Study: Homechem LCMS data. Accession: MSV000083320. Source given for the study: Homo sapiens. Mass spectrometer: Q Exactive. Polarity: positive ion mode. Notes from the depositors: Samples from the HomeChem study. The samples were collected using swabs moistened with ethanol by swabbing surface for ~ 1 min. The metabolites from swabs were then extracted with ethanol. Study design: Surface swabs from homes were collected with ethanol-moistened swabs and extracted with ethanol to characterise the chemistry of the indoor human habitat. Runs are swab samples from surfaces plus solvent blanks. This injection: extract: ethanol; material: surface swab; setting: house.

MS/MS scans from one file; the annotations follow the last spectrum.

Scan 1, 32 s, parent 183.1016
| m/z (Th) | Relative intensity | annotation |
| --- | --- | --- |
| 95.0493 | 100 | C6H7O+ |
| 123.0806 | 54 |  |
| 183.1017 | 43 | C10H15O3+ precursor |
| 165.0909 | 37 | C10H13O2+ |
| 123.0443 | 36 | C7H7O2+ |
| 99.0442 | 28 | C5H7O2+ |
| 137.0602 | 27 | C8H9O2+ |
| 109.0650 | 26 | C7H9O+ |
| 125.0598 | 26 | C7H9O2+ |
| 95.0857 | 20 | C7H11+ |
| 137.0963 | 18 | C9H13O+ |
| 147.0807 | 17 | C10H11O+ |
| 165.1031 | 13 |  |
| 131.0018 | 13 |  |
| 119.0858 | 12 | C9H11+ |
| 81.0702 | 12 | C6H9+ |
| 165.0541 | 12 |  |
| 155.0711 | 12 | C8H11O3+ |
| 93.0700 | 11 | C7H9+ |
| 97.0651 | 11 | C6H9O+ |
| 153.0891 | 10 |  |
| 105.0701 | 9 | C8H9+ |
Scan 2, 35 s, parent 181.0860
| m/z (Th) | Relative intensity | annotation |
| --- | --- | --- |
| 135.0805 | 100 |  |
| 181.0863 | 73 | C10H13O3+ precursor |
| 163.0754 | 56 | C10H11O2+ |
| 121.0649 | 36 | C8H9O+ |
| 99.0442 | 34 |  |
| 139.0755 | 25 | C8H11O2+ |
| 109.0285 | 24 | C6H5O2+ |
| 107.0857 | 21 | C8H11+ |
| 93.0700 | 21 | C7H9+ |
| 95.0493 | 17 | C6H7O+ |
| 111.0806 | 14 | C7H11O+ |
| 153.0547 | 13 | C8H9O3+ |
| 123.0442 | 13 | C7H7O2+ |
| 117.0699 | 10 |  |
| 79.0545 | 10 | C6H7+ |
| 107.0491 | 9 | C7H7O+ |
| 91.0544 | 9 |  |
| 97.0650 | 8 | C6H9O+ |
| 81.0338 | 7 |  |
| 153.0912 | 7 | C9H13O2+ |
| 137.0591 | 6 | C8H9O2+ |
| 109.0650 | 6 |  |
Scan 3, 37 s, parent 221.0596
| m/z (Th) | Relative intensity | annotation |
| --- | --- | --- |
| 221.0593 | 100 | C10H10ClN4+ precursor |
| 186.0902 | 58 | C10H10N4+• |
| 185.0824 | 21 | C10H9N4+ |
| 108.0683 | 6 | C6H8N2+• |
| 107.0605 | 4 | C6H7N2+ |
| 204.0323 | 3 | C10H7ClN3+ |
| 169.0635 | 2 |  |
| 131.1264 | 2 |  |
| 160.0759 | 1 |  |
| 157.0173 | 1 |  |
| 161.0963 | 1 |  |
| 147.0440 | 1 |  |
| 170.0714 | 1 |  |
| 175.0752 | 1 |  |
| 179.1065 | 1 |  |
| 175.0274 | 1 |  |
| 105.0699 | 1 |  |
| 137.0602 | 1 |  |
| 133.1016 | 1 |  |
| 84.9598 | 1 |  |
| 130.1230 | 1 |  |
| 121.0649 | 1 |  |
Scan 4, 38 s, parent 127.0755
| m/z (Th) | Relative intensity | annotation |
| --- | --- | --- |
| 85.0286 | 100 | C4H5O2+ |
| 81.0701 | 99 | C6H9+ |
| 127.0755 | 51 | C7H11O2+ precursor |
| 109.0649 | 35 | C7H9O+ |
| 79.0545 | 29 | C6H7+ |
| 85.0650 | 28 | C5H9O+ |
| 83.0494 | 21 | C5H7O+ |
| 81.0338 | 21 | C5H5O+ |
| 99.0805 | 17 | C6H11O+ |
| 109.0286 | 11 |  |
| 99.0441 | 3 |  |
| 84.9600 | 2 |  |
| 97.0651 | 2 |  |
| 95.0495 | 1 |  |
| 91.0543 | 1 |  |
| 85.9633 | 1 |  |
Scan 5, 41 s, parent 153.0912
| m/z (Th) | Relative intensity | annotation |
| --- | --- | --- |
| 153.0912 | 100 | C9H13O2+ precursor |
| 111.0805 | 80 | C7H11O+ |
| 95.0492 | 63 | C6H7O+ |
| 125.0598 | 47 | C7H9O2+ |
| 135.0805 | 27 |  |
| 107.0857 | 27 | C8H11+ |
| 79.0545 | 27 | C6H7+ |
| 93.0700 | 26 | C7H9+ |
| 109.0650 | 25 | C7H9O+ |
| 111.0442 | 22 | C6H7O2+ |
| 107.0492 | 18 | C7H7O+ |
| 83.0494 | 15 | C5H7O+ |
| 97.0649 | 15 | C6H9O+ |
| 81.0702 | 13 | C6H9+ |
| 125.0961 | 12 |  |
| 135.0442 | 11 |  |
| 99.0441 | 10 | C5H7O2+ |
| 91.0544 | 10 | C7H7+ |
| 123.0804 | 6 |  |
| 97.0287 | 6 | C5H5O2+ |
| 81.0338 | 5 | C5H5O+ |
| 107.0605 | 4 |  |
Scan 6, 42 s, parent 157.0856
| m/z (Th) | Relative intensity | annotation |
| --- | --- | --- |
| 97.0649 | 100 | C6H9O+ |
| 157.0851 | 30 | C8H13O3+ precursor |
| 139.0755 | 29 | C8H11O2+ |
| 111.0806 | 25 | C7H11O+ |
| 97.0286 | 17 | C5H5O2+ |
| 111.0443 | 7 | C6H7O2+ |
| 87.0443 | 5 | C4H7O2+ |
| 93.0700 | 5 | C7H9+ |
| 99.0444 | 3 |  |
| 83.0494 | 3 |  |
| 139.0388 | 3 |  |
| 113.0232 | 2 |  |
| 83.0857 | 2 |  |
| 85.0286 | 2 |  |
| 121.0651 | 2 |  |
| 133.0496 | 2 |  |
| 115.9640 | 2 |  |
| 95.0493 | 2 |  |
| 115.0393 | 1 |  |
| 142.0783 | 1 |  |
| 125.0236 | 1 |  |
| 145.0170 | 1 |  |
Scan 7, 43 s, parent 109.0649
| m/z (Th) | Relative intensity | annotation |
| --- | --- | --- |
| 109.0649 | 100 | C7H9O+ precursor |
| 81.0701 | 51 | C6H9+ |
| 79.0545 | 42 | C6H7+ |
| 81.0337 | 11 | C5H5O+ |
| 91.0543 | 5 | C7H7+ |
| 94.0414 | 3 |  |
| 95.0493 | 2 | C6H7O+ |
| 107.0493 | 1 |  |
Scan 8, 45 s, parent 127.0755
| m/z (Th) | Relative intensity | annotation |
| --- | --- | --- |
| 81.0701 | 100 | C6H9+ |
| 109.0649 | 68 | C7H9O+ |
| 127.0754 | 46 | C7H11O2+ precursor |
| 85.0650 | 41 | C5H9O+ |
| 79.0545 | 26 | C6H7+ |
| 99.0805 | 22 | C6H11O+ |
| 85.0286 | 21 | C4H5O2+ |
| 83.0494 | 18 | C5H7O+ |
| 81.0338 | 12 | C5H5O+ |
| 109.0286 | 12 |  |
| 99.0442 | 8 | C5H7O2+ |
| 84.9597 | 3 |  |
| 95.0491 | 2 |  |
| 97.0650 | 2 |  |
| 109.1016 | 2 |  |
| 91.0544 | 1 |  |
| 103.9562 | 1 |  |
| 97.0285 | 1 |  |

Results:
1 (183.1016): Ion C10H15O3+, likely [M+H]+ of C10H14O3; structure open.
2 (181.0860): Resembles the [M+H-H2O]+ spectrum of 3,4-dihydroxyphenylglycol (OCC(O)c1ccc(O)c(O)c1, m/z 153.0546); the precursor differs by +C2H4. Ion formula C10H13O3+. Treat the relationship as a lead only.
3 (221.0596): Ion C10H10ClN4+, likely [M+H]+ of C10H9ClN4; structure open.
Candidates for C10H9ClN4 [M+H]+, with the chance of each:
  4-N-(6-chloropyridazin-3-yl)benzene-1,4-diamine, Nc1ccc(Nc2ccc(Cl)nn2)cc1 0.29
  4-N-(5-chloropyrimidin-2-yl)benzene-1,4-diamine, Nc1ccc(Nc2ncc(Cl)cn2)cc1 0.04
  Nc1ccc(Nc2nccc(Cl)n2)cc1 (in silico) 0.03
  something else 0.64
4 (127.0755): The ion is C7H11O2+.
5 (153.0912): The ion is C9H13O2+.
6 (157.0856): Level 4: C8H13O3+.
7 (109.0649): The ion is C7H9O+.
8 (127.0755): The ion is C7H11O2+.
